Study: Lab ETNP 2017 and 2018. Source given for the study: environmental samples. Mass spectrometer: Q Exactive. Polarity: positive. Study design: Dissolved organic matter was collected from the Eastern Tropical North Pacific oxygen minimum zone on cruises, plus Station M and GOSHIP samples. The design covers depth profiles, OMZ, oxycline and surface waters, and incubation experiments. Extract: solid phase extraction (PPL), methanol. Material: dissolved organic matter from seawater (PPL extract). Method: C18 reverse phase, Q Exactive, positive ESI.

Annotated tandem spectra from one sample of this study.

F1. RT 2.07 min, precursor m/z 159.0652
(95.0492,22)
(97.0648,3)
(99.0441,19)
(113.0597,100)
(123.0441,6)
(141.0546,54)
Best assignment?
Ion C7H11O4+, likely [M+H]+ of C7H10O4; structure open.
Peak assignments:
95.0492 C6H7O+ (loss of CH2O2 + H2O)
99.0441 C5H7O2+ (loss of C2H4O2)
113.0597 C6H9O2+ (loss of CH2O2)
123.0441 C7H7O2+ (loss of 2 H2O)
141.0546 C7H9O3+ (loss of H2O)

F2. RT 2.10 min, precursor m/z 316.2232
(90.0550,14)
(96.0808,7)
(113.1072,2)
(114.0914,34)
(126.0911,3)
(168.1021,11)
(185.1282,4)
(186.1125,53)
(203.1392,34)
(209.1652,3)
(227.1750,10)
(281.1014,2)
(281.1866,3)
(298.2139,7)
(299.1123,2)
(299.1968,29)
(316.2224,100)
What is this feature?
Ion C15H30N3O4+, likely [M+H]+ of C15H29N3O4; structure open. Likely class: Carboxylic acids and derivatives.
Peak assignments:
90.0550 C3H8NO2+
96.0808 C6H10N+
114.0914 C6H12NO+
126.0911 C7H12NO+ (loss of C8H18N2O3)
168.1021 C9H14NO2+ (loss of C6H16N2O2)
185.1282 C9H17N2O2+ (loss of C6H13NO2)
186.1125 C9H16NO3+ (loss of C6H14N2O)
203.1392 C9H19N2O3+ (loss of C6H11NO)
209.1652 C12H21N2O+ (loss of C3H9NO3)
227.1750 C12H23N2O2+ (loss of C3H7NO2)
281.1866 C15H25N2O3+ (loss of H2O + NH3)
299.1968 C15H27N2O4+ (loss of NH3)
316.2224 precursor
Ranked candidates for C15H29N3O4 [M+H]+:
NCCCCCC(=O)NCCCCCC(=O)NCCC(=O)O (in silico) (21%)
none of these (79%)

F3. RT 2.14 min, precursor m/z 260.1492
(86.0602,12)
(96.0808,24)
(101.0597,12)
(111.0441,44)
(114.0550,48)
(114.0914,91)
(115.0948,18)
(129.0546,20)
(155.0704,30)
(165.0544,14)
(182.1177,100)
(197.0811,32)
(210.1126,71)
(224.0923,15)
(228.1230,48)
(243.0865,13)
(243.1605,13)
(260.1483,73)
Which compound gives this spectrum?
Composition C12H22NO5+; not identified further. Likely class: Fatty Acyls.
Peak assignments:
86.0602 C4H8NO+ (loss of C8H14O4)
96.0808 C6H10N+ (loss of C6H12O5)
101.0597 C5H9O2+ (loss of C7H13NO3)
111.0441 C6H7O2+ (loss of C6H15NO3)
114.0550 C5H8NO2+ (loss of C7H14O3)
114.0914 C6H12NO+ (loss of C6H10O4)
129.0546 C6H9O3+ (loss of C6H13NO2)
155.0704 C8H11O3+ (loss of C4H11NO2)
165.0544 C9H9O3+ (loss of C3H13NO2)
182.1177 C10H16NO2+ (loss of C2H6O3)
197.0811 C10H13O4+ (loss of C2H9NO)
210.1126 C11H16NO3+ (loss of CH6O2)
228.1230 C11H18NO4+ (loss of CH4O)
260.1483 precursor

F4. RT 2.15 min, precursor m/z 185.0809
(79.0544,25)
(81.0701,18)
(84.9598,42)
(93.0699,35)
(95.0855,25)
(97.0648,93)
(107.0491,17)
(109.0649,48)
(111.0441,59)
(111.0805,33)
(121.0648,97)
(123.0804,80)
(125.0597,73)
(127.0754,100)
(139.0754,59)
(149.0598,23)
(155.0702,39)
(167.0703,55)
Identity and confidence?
Ion C9H13O4+, likely [M+H]+ of C9H12O4; structure open.
Peak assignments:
79.0544 C6H7+ (loss of C3H6O4)
81.0701 C6H9+ (loss of C3H4O4)
93.0699 C7H9+ (loss of C2H4O4)
95.0855 C7H11+ (loss of C2H2O4)
97.0648 C6H9O+ (loss of C3H4O3)
107.0491 C7H7O+ (loss of C2H6O3)
109.0649 C7H9O+ (loss of C2H4O3)
111.0441 C6H7O2+ (loss of C3H6O2)
111.0805 C7H11O+ (loss of C2H2O3)
121.0648 C8H9O+ (loss of CH2O2 + H2O)
125.0597 C7H9O2+ (loss of C2H4O2)
127.0754 C7H11O2+ (loss of C2H2O2)
139.0754 C8H11O2+ (loss of CH2O2)
149.0598 C9H9O2+ (loss of 2 H2O)
155.0702 C8H11O3+ (loss of CH2O)
167.0703 C9H11O3+ (loss of H2O)

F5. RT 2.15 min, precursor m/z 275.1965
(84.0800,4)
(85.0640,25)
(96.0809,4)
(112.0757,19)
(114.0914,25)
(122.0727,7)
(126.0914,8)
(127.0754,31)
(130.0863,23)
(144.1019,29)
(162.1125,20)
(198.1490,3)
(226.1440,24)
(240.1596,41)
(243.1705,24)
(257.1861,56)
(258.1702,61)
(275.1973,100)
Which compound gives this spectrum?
Ion C13H27N2O4+, likely [M+H]+ of C13H26N2O4; structure open.
Peak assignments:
84.0800 C5H10N+ (loss of C8H17NO4)
85.0640 C5H9O+ (loss of C8H18N2O3)
96.0809 C6H10N+ (loss of C7H17NO4)
112.0757 C6H10NO+ (loss of C7H17NO3)
114.0914 C6H12NO+ (loss of C7H15NO3)
122.0727 C8H10O+•
126.0914 C7H12NO+ (loss of C6H15NO3)
127.0754 C7H11O2+ (loss of C6H16N2O2)
130.0863 C6H12NO2+ (loss of C7H15NO2)
144.1019 C7H14NO2+ (loss of C6H13NO2)
162.1125 C7H16NO3+ (loss of C6H11NO)
198.1490 C11H20NO2+ (loss of C2H7NO2)
226.1440 C12H20NO3+ (loss of CH7NO)
240.1596 C13H22NO3+ (loss of H2O + NH3)
243.1705 C12H23N2O3+ (loss of CH4O)
257.1861 C13H25N2O3+ (loss of H2O)
258.1702 C13H24NO4+ (loss of NH3)
275.1973 precursor

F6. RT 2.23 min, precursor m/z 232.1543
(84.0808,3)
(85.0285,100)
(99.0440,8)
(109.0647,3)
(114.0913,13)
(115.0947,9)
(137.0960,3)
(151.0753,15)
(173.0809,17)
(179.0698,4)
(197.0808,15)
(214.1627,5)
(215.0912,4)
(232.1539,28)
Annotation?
Lipid: CAR 4:0 (C11H21NO4, [M+H]+). The spectrum gives chain length, not branching or attachment site.
Peak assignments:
85.0285 C4H5O2+ (loss of C7H17NO2)
99.0440 C5H7O2+ (loss of C6H15NO2)
114.0913 C6H12NO+ (loss of C5H10O3)
151.0753 C9H11O2+ (loss of C2H11NO2)
173.0809 C8H13O4+ (loss of C3H9N)
232.1539 precursor

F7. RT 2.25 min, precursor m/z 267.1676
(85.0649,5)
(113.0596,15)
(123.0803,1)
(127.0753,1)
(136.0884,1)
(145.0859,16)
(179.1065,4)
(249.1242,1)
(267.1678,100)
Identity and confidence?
Ion C12H24N2NaO3+, likely [M+Na]+ of C12H24N2O3; structure open. This ion alone may not settle the call.
Peak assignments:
85.0649 C5H9O+ (loss of C7H15N2NaO2)
113.0596 C6H9O2+ (loss of C6H15N2NaO)
127.0753 C7H11O2+ (loss of C5H13N2NaO)
145.0859 C7H13O3+ (loss of C5H11N2Na)
179.1065 C11H15O2+ (loss of CH9N2NaO)
267.1678 precursor

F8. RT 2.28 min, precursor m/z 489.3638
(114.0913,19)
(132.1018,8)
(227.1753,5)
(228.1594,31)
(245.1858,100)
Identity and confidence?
Composition C24H49N4O6+; not identified further.
Peak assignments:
114.0913 C6H12NO+
132.1018 C6H14NO2+
227.1753 C12H23N2O2+
228.1594 C12H22NO3+
245.1858 C12H25N2O3+

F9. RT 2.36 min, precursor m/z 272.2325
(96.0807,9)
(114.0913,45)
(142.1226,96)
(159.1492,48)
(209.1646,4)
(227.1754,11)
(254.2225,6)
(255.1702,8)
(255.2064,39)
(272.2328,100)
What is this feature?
Ion C14H30N3O2+, likely [M+H]+ of C14H29N3O2; structure open.
Peak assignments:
96.0807 C6H10N+ (loss of C8H20N2O2)
114.0913 C6H12NO+ (loss of C8H18N2O)
142.1226 C8H16NO+ (loss of C6H14N2O)
159.1492 C8H19N2O+ (loss of C6H11NO)
209.1646 C12H21N2O+ (loss of C2H9NO)
227.1754 C12H23N2O2+ (loss of C2H7N)
254.2225 C14H28N3O+ (loss of H2O)
255.2064 C14H27N2O2+ (loss of NH3)
272.2328 precursor
Ranked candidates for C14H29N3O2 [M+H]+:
CN(C)C(=O)CCCCCNC(=O)CCCCCN (in silico) (10%)
6-amino-N-[6-(ethylamino)-6-oxohexyl]hexanamide, CCNC(=O)CCCCCNC(=O)CCCCCN (9%)
none of these (81%)

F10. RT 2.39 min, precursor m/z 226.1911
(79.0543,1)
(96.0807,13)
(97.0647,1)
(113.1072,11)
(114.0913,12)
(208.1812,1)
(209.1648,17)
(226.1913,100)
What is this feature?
Ion C12H24N3O+, likely [M+H]+ of C12H23N3O; structure open.
Peak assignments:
79.0543 C6H7+ (loss of C6H17N3O)
96.0807 C6H10N+ (loss of C6H14N2O)
97.0647 C6H9O+ (loss of C6H15N3)
113.1072 C6H13N2+ (loss of C6H11NO)
114.0913 C6H12NO+ (loss of C6H12N2)
209.1648 C12H21N2O+ (loss of NH3)
226.1913 precursor

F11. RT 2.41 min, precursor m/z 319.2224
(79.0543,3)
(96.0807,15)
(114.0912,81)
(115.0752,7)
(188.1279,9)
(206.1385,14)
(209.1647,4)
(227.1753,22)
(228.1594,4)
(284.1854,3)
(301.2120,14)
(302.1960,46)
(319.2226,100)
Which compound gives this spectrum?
Ion C15H31N2O5+, likely [M+H]+ of C15H30N2O5; structure open.
Peak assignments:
96.0807 C6H10N+
114.0912 C6H12NO+
115.0752 C6H11O2+
188.1279 C9H18NO3+ (loss of C6H13NO2)
206.1385 C9H20NO4+ (loss of C6H11NO)
209.1647 C12H21N2O+ (loss of C3H10O4)
227.1753 C12H23N2O2+ (loss of C3H8O3)
228.1594 C12H22NO3+ (loss of C3H9NO2)
301.2120 C15H29N2O4+ (loss of H2O)
302.1960 C15H28NO5+ (loss of NH3)
319.2226 precursor
Ranked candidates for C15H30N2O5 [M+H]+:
NCCCCCC(=O)NCCCCCC(=O)OCC(O)CO (in silico) (21%)
none of these (79%)

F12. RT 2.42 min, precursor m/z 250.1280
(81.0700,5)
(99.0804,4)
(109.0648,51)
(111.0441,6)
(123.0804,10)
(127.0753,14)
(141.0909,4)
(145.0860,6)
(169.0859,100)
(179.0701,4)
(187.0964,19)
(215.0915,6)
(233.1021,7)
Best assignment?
Composition C10H20NO6+; not identified further.
Peak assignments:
81.0700 C6H9+ (loss of C4H11NO6)
109.0648 C7H9O+ (loss of C3H11NO5)
111.0441 C6H7O2+ (loss of C4H13NO4)
127.0753 C7H11O2+ (loss of C3H9NO4)
141.0909 C8H13O2+ (loss of C2H7NO4)
145.0860 C7H13O3+ (loss of C3H7NO3)
169.0859 C9H13O3+ (loss of CH7NO3)
179.0701 C10H11O3+ (loss of H9NO3)
187.0964 C9H15O4+ (loss of CH5NO2)
215.0915 C10H15O5+ (loss of H2O + NH3)
233.1021 C10H17O6+ (loss of NH3)

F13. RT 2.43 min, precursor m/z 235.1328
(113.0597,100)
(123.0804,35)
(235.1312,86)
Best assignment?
Unknown.

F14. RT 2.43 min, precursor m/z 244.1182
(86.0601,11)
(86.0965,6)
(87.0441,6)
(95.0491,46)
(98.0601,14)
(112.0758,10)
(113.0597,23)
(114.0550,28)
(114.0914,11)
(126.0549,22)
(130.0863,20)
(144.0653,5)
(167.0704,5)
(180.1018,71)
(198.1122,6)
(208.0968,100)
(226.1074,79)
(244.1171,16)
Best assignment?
Ion C11H18NO5+, likely [M+H]+ of C11H17NO5; structure open.
Peak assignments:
86.0601 C4H8NO+ (loss of C7H10O4)
86.0965 C5H12N+ (loss of C6H6O5)
87.0441 C4H7O2+ (loss of C7H11NO3)
95.0491 C6H7O+ (loss of C5H11NO4)
98.0601 C5H8NO+ (loss of C6H10O4)
112.0758 C6H10NO+ (loss of C5H8O4)
113.0597 C6H9O2+ (loss of C5H9NO3)
114.0550 C5H8NO2+ (loss of C6H10O3)
114.0914 C6H12NO+ (loss of C5H6O4)
126.0549 C6H8NO2+ (loss of C5H10O3)
130.0863 C6H12NO2+ (loss of C5H6O3)
144.0653 C6H10NO3+ (loss of C5H8O2)
167.0704 C9H11O3+ (loss of C2H7NO2)
180.1018 C10H14NO2+ (loss of CH2O2 + H2O)
198.1122 C10H16NO3+ (loss of CH2O2)
208.0968 C11H14NO3+ (loss of 2 H2O)
226.1074 C11H16NO4+ (loss of H2O)
244.1171 precursor

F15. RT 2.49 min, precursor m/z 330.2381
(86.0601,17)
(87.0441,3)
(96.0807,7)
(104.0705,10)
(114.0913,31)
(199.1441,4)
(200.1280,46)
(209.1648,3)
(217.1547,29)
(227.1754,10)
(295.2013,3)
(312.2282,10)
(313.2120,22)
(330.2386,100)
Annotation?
Ion C16H32N3O4+, likely [M+H]+ of C16H31N3O4; structure open. Likely class: Carboxylic acids and derivatives.
Peak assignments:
86.0601 C4H8NO+
87.0441 C4H7O2+
96.0807 C6H10N+
104.0705 C4H10NO2+
114.0913 C6H12NO+
199.1441 C10H19N2O2+ (loss of C6H13NO2)
200.1280 C10H18NO3+ (loss of C6H14N2O)
209.1648 C12H21N2O+ (loss of C4H11NO3)
217.1547 C10H21N2O3+ (loss of C6H11NO)
227.1754 C12H23N2O2+ (loss of C4H9NO2)
295.2013 C16H27N2O3+ (loss of H2O + NH3)
312.2282 C16H30N3O3+ (loss of H2O)
313.2120 C16H29N2O4+ (loss of NH3)
330.2386 precursor
Ranked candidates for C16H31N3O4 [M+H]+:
NCCCCCC(=O)NCCCCCC(=O)NCCCC(=O)O (in silico) (21%)
none of these (79%)

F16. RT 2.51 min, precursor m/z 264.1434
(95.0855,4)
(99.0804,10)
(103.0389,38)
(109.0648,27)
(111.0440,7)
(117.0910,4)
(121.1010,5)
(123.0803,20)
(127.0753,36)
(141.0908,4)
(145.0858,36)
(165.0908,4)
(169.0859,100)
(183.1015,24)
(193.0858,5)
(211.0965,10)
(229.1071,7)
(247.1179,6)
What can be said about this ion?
Ion C11H22NO6+, likely [M+NH4]+ of C11H18O6; structure open.
Peak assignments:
95.0855 C7H11+ (loss of C4H11NO6)
99.0804 C6H11O+ (loss of C5H11NO5)
103.0389 C4H7O3+ (loss of C7H15NO3)
109.0648 C7H9O+ (loss of C4H13NO5)
111.0440 C6H7O2+ (loss of C5H15NO4)
117.0910 C6H13O2+ (loss of C5H9NO4)
127.0753 C7H11O2+ (loss of C4H11NO4)
145.0858 C7H13O3+ (loss of C4H9NO3)
165.0908 C10H13O2+ (loss of CH9NO4)
169.0859 C9H13O3+ (loss of C2H9NO3)
183.1015 C10H15O3+ (loss of CH7NO3)
193.0858 C11H13O3+ (loss of H9NO3)
211.0965 C11H15O4+ (loss of 2 H2O + NH3)
229.1071 C11H17O5+ (loss of H2O + NH3)
247.1179 C11H19O6+ (loss of NH3)

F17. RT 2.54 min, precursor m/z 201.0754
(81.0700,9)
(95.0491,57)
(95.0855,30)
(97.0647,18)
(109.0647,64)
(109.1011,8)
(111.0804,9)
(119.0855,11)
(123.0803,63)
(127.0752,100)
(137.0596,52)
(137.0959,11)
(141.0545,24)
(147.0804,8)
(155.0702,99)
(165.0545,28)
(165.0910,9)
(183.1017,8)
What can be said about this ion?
Composition C9H13O5+; not identified further.
Peak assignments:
81.0700 C6H9+ (loss of C3H4O5)
95.0491 C6H7O+ (loss of C3H6O4)
95.0855 C7H11+ (loss of C2H2O5)
97.0647 C6H9O+ (loss of C3H4O4)
109.0647 C7H9O+ (loss of C2H4O4)
111.0804 C7H11O+ (loss of C2H2O4)
127.0752 C7H11O2+ (loss of C2H2O3)
137.0596 C8H9O2+ (loss of CH2O2 + H2O)
141.0545 C7H9O3+ (loss of C2H4O2)
155.0702 C8H11O3+ (loss of CH2O2)
165.0545 C9H9O3+ (loss of 2 H2O)

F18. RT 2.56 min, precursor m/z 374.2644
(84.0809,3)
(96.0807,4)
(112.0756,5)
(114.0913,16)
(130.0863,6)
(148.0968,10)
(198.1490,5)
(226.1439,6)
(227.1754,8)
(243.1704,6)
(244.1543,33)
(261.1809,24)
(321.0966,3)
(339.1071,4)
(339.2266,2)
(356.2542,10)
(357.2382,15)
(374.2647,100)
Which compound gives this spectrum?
Ion C18H36N3O5+, likely [M+H]+ of C18H35N3O5; structure open.
Peak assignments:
84.0809 C5H10N+
96.0807 C6H10N+
112.0756 C6H10NO+
114.0913 C6H12NO+
130.0863 C6H12NO2+
148.0968 C6H14NO3+
198.1490 C11H20NO2+ (loss of C7H16N2O3)
226.1439 C12H20NO3+ (loss of C6H16N2O2)
227.1754 C12H23N2O2+ (loss of C6H13NO3)
243.1704 C12H23N2O3+ (loss of C6H13NO2)
244.1543 C12H22NO4+ (loss of C6H14N2O)
261.1809 C12H25N2O4+ (loss of C6H11NO)
356.2542 C18H34N3O4+ (loss of H2O)
357.2382 C18H33N2O5+ (loss of NH3)
374.2647 precursor
Ranked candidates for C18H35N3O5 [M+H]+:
6-amino-7-(6-aminohexanoylamino)dodecanedioic acid, NCCCCCC(=O)NC(CCCCC(=O)O)C(N)CCCCC(=O)O (12%)
NCCCCCC(=O)NCCCCCC(=O)NCCCC(O)CC(=O)O (in silico) (6%)
none of these (82%)

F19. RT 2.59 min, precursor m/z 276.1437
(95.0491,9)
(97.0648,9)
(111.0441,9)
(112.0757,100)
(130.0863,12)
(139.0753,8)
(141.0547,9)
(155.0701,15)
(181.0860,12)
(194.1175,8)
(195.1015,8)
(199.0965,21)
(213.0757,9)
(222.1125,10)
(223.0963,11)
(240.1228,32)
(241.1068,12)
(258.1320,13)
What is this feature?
Ion C12H22NO6+, likely [M+H]+ of C12H21NO6; structure open.
Peak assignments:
95.0491 C6H7O+ (loss of C6H15NO5)
97.0648 C6H9O+ (loss of C6H13NO5)
111.0441 C6H7O2+ (loss of C6H15NO4)
112.0757 C6H10NO+ (loss of C6H12O5)
130.0863 C6H12NO2+ (loss of C6H10O4)
139.0753 C8H11O2+ (loss of C4H11NO4)
141.0547 C7H9O3+ (loss of C5H13NO3)
155.0701 C8H11O3+ (loss of C4H11NO3)
181.0860 C10H13O3+ (loss of C2H9NO3)
194.1175 C11H16NO2+ (loss of CH6O4)
195.1015 C11H15O3+ (loss of CH7NO3)
199.0965 C10H15O4+ (loss of C2H7NO2)
213.0757 C10H13O5+ (loss of C2H9NO)
222.1125 C12H16NO3+ (loss of 3 H2O)
223.0963 C12H15O4+ (loss of 2 H2O + NH3)
240.1228 C12H18NO4+ (loss of 2 H2O)
241.1068 C12H17O5+ (loss of H2O + NH3)

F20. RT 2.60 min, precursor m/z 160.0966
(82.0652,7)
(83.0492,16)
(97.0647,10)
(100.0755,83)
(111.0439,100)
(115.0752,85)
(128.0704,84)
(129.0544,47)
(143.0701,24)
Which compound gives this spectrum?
Ion C7H14NO3+, likely [M+H]+ of C7H13NO3; structure open. Likely class: Fatty Acyls.
Peak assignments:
82.0652 C5H8N+ (loss of C2H6O3)
83.0492 C5H7O+ (loss of C2H7NO2)
97.0647 C6H9O+ (loss of CH5NO2)
100.0755 C5H10NO+ (loss of C2H4O2)
111.0439 C6H7O2+ (loss of CH7NO)
115.0752 C6H11O2+ (loss of CH3NO)
128.0704 C6H10NO2+ (loss of CH4O)
129.0544 C6H9O3+ (loss of CH5N)
143.0701 C7H11O3+ (loss of NH3)

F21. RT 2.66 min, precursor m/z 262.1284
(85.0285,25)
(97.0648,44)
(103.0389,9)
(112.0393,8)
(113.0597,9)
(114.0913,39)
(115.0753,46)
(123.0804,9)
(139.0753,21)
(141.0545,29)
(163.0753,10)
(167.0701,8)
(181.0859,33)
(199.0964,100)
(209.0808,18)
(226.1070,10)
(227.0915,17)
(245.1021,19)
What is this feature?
Composition C11H20NO6+; not identified further.
Peak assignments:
85.0285 C4H5O2+ (loss of C7H15NO4)
97.0648 C6H9O+ (loss of C5H11NO5)
103.0389 C4H7O3+ (loss of C7H13NO3)
113.0597 C6H9O2+ (loss of C5H11NO4)
115.0753 C6H11O2+ (loss of C5H9NO4)
139.0753 C8H11O2+ (loss of C3H9NO4)
141.0545 C7H9O3+ (loss of C4H11NO3)
163.0753 C10H11O2+ (loss of CH9NO4)
167.0701 C9H11O3+ (loss of C2H9NO3)
181.0859 C10H13O3+ (loss of CH7NO3)
199.0964 C10H15O4+ (loss of CH5NO2)
209.0808 C11H13O4+ (loss of 2 H2O + NH3)
226.1070 C11H16NO4+ (loss of 2 H2O)
227.0915 C11H15O5+ (loss of H2O + NH3)
245.1021 C11H17O6+ (loss of NH3)

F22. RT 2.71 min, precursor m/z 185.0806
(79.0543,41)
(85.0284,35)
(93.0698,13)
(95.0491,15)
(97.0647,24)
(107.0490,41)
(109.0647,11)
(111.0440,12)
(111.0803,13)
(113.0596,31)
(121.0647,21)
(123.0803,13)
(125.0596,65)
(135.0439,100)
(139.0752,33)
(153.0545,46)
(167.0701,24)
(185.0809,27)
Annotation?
Composition C9H13O4+; not identified further.
Peak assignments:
79.0543 C6H7+ (loss of C3H6O4)
85.0284 C4H5O2+ (loss of C5H8O2)
93.0698 C7H9+ (loss of C2H4O4)
95.0491 C6H7O+ (loss of C3H6O3)
97.0647 C6H9O+ (loss of C3H4O3)
107.0490 C7H7O+ (loss of C2H6O3)
109.0647 C7H9O+ (loss of C2H4O3)
111.0440 C6H7O2+ (loss of C3H6O2)
111.0803 C7H11O+ (loss of C2H2O3)
113.0596 C6H9O2+ (loss of C3H4O2)
121.0647 C8H9O+ (loss of CH2O2 + H2O)
125.0596 C7H9O2+ (loss of C2H4O2)
135.0439 C8H7O2+ (loss of CH6O2)
139.0752 C8H11O2+ (loss of CH2O2)
153.0545 C8H9O3+ (loss of CH4O)
167.0701 C9H11O3+ (loss of H2O)
185.0809 precursor

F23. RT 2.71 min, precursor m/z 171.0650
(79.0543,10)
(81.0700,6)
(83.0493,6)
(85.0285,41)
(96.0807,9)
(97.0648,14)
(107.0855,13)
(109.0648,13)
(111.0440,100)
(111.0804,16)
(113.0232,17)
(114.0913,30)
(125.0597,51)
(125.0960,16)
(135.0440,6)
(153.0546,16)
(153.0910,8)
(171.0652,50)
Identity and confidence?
Ion C8H11O4+, likely [M+H]+ of C8H10O4; structure open.
Peak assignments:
79.0543 C6H7+ (loss of C2H4O4)
81.0700 C6H9+ (loss of C2H2O4)
83.0493 C5H7O+ (loss of C3H4O3)
85.0285 C4H5O2+ (loss of C4H6O2)
97.0648 C6H9O+ (loss of C2H2O3)
109.0648 C7H9O+ (loss of CH2O3)
111.0440 C6H7O2+ (loss of C2H4O2)
113.0232 C5H5O3+ (loss of C3H6O)
125.0597 C7H9O2+ (loss of CH2O2)
135.0440 C8H7O2+ (loss of 2 H2O)
153.0546 C8H9O3+ (loss of H2O)
171.0652 precursor

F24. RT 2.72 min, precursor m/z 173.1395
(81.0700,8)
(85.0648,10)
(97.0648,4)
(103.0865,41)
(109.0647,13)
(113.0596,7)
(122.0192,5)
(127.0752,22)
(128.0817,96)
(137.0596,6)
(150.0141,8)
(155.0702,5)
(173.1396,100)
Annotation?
Composition C7H17N4O+; not identified further.
Peak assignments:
85.0648 C5H9O+ (loss of C2H8N4)
103.0865 C4H11N2O+ (loss of C3H6N2)
128.0817 C5H10N3O+ (loss of C2H7N)
173.1396 precursor

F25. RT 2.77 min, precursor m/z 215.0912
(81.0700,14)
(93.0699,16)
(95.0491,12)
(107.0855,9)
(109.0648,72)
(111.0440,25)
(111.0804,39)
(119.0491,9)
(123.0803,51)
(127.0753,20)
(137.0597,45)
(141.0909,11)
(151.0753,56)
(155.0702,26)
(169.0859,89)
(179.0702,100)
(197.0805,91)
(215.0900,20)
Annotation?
Ion C10H15O5+, likely [M+H]+ of C10H14O5; structure open.
Peak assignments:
81.0700 C6H9+ (loss of C4H6O5)
93.0699 C7H9+ (loss of C3H6O5)
95.0491 C6H7O+ (loss of C4H8O4)
107.0855 C8H11+ (loss of C2H4O5)
109.0648 C7H9O+ (loss of C3H6O4)
111.0440 C6H7O2+ (loss of C4H8O3)
111.0804 C7H11O+ (loss of C3H4O4)
119.0491 C8H7O+ (loss of C2H8O4)
127.0753 C7H11O2+ (loss of C3H4O3)
137.0597 C8H9O2+ (loss of C2H6O3)
141.0909 C8H13O2+ (loss of C2H2O3)
151.0753 C9H11O2+ (loss of CH2O2 + H2O)
155.0702 C8H11O3+ (loss of C2H4O2)
169.0859 C9H13O3+ (loss of CH2O2)
179.0702 C10H11O3+ (loss of 2 H2O)
197.0805 C10H13O4+ (loss of H2O)
215.0900 precursor

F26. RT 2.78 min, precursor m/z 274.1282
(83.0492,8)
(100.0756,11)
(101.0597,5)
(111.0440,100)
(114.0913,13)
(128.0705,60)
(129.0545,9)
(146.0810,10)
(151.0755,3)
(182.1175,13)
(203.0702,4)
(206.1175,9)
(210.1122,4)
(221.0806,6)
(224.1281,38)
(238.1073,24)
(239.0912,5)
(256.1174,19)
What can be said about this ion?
Ion C12H20NO6+, likely [M+H]+ of C12H19NO6; structure open.
Peak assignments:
83.0492 C5H7O+ (loss of C7H13NO5)
100.0756 C5H10NO+ (loss of C7H10O5)
101.0597 C5H9O2+ (loss of C7H11NO4)
111.0440 C6H7O2+ (loss of C6H13NO4)
114.0913 C6H12NO+ (loss of C6H8O5)
128.0705 C6H10NO2+ (loss of C6H10O4)
129.0545 C6H9O3+ (loss of C6H11NO3)
146.0810 C6H12NO3+ (loss of C6H8O3)
182.1175 C10H16NO2+ (loss of C2H4O4)
221.0806 C12H13O4+ (loss of 2 H2O + NH3)
238.1073 C12H16NO4+ (loss of 2 H2O)
239.0912 C12H15O5+ (loss of H2O + NH3)
256.1174 C12H18NO5+ (loss of H2O)

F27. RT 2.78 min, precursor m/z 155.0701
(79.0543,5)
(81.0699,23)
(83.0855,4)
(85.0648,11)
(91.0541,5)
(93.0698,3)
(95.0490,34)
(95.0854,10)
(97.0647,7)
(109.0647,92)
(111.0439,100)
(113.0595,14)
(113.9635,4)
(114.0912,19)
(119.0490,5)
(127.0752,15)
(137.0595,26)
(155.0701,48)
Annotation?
Composition C8H11O3+; not identified further. Co-elutes with F25, which gives this ion as a fragment: possibly formed in the source.
Peak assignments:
79.0543 C6H7+ (loss of C2H4O3)
81.0699 C6H9+ (loss of C2H2O3)
83.0855 C6H11+ (loss of C2O3)
85.0648 C5H9O+ (loss of C3H2O2)
91.0541 C7H7+ (loss of CH2O2 + H2O)
95.0490 C6H7O+ (loss of C2H4O2)
97.0647 C6H9O+ (loss of C2H2O2)
109.0647 C7H9O+ (loss of CH2O2)
111.0439 C6H7O2+ (loss of C2H4O)
113.0595 C6H9O2+ (loss of C2H2O)
119.0490 C8H7O+ (loss of 2 H2O)
127.0752 C7H11O2+ (loss of CO)
137.0595 C8H9O2+ (loss of H2O)
155.0701 precursor

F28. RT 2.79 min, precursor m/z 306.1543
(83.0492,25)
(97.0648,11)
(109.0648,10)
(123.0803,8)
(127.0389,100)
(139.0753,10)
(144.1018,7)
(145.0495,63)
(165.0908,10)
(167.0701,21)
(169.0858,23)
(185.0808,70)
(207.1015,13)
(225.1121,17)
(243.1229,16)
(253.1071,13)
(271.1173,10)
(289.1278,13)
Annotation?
Ion C13H24NO7+, likely [M+NH4]+ of C13H20O7; structure open.
Peak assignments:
83.0492 C5H7O+
97.0648 C6H9O+
109.0648 C7H9O+ (loss of C6H15NO6)
127.0389 C6H7O3+ (loss of C7H17NO4)
139.0753 C8H11O2+ (loss of C5H13NO5)
145.0495 C6H9O4+ (loss of C7H15NO3)
165.0908 C10H13O2+ (loss of C3H11NO5)
167.0701 C9H11O3+ (loss of C4H13NO4)
169.0858 C9H13O3+ (loss of C4H11NO4)
185.0808 C9H13O4+ (loss of C4H11NO3)
207.1015 C12H15O3+ (loss of CH9NO4)
225.1121 C12H17O4+ (loss of CH7NO3)
243.1229 C12H19O5+ (loss of CH5NO2)
253.1071 C13H17O5+ (loss of 2 H2O + NH3)
271.1173 C13H19O6+ (loss of H2O + NH3)
289.1278 C13H21O7+ (loss of NH3)

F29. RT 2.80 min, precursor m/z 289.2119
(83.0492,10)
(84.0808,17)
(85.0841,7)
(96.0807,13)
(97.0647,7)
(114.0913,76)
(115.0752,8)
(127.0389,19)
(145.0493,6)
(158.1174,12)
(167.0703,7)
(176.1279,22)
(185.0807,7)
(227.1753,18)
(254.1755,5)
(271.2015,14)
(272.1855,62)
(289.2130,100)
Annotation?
Ion C14H29N2O4+, likely [M+H]+ of C14H28N2O4; structure open.
Peak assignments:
83.0492 C5H7O+
84.0808 C5H10N+
96.0807 C6H10N+ (loss of C8H19NO4)
97.0647 C6H9O+ (loss of C8H20N2O3)
114.0913 C6H12NO+ (loss of C8H17NO3)
115.0752 C6H11O2+ (loss of C8H18N2O2)
127.0389 C6H7O3+ (loss of C8H22N2O)
145.0493 C6H9O4+ (loss of C8H20N2)
158.1174 C8H16NO2+ (loss of C6H13NO2)
176.1279 C8H18NO3+ (loss of C6H11NO)
227.1753 C12H23N2O2+ (loss of C2H6O2)
254.1755 C14H24NO3+ (loss of H2O + NH3)
271.2015 C14H27N2O3+ (loss of H2O)
272.1855 C14H26NO4+ (loss of NH3)
289.2130 precursor
Ranked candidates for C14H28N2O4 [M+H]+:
NCCCCCC(=O)NCCCCCC(=O)OCCO (in silico) (13%)
none of these (87%)
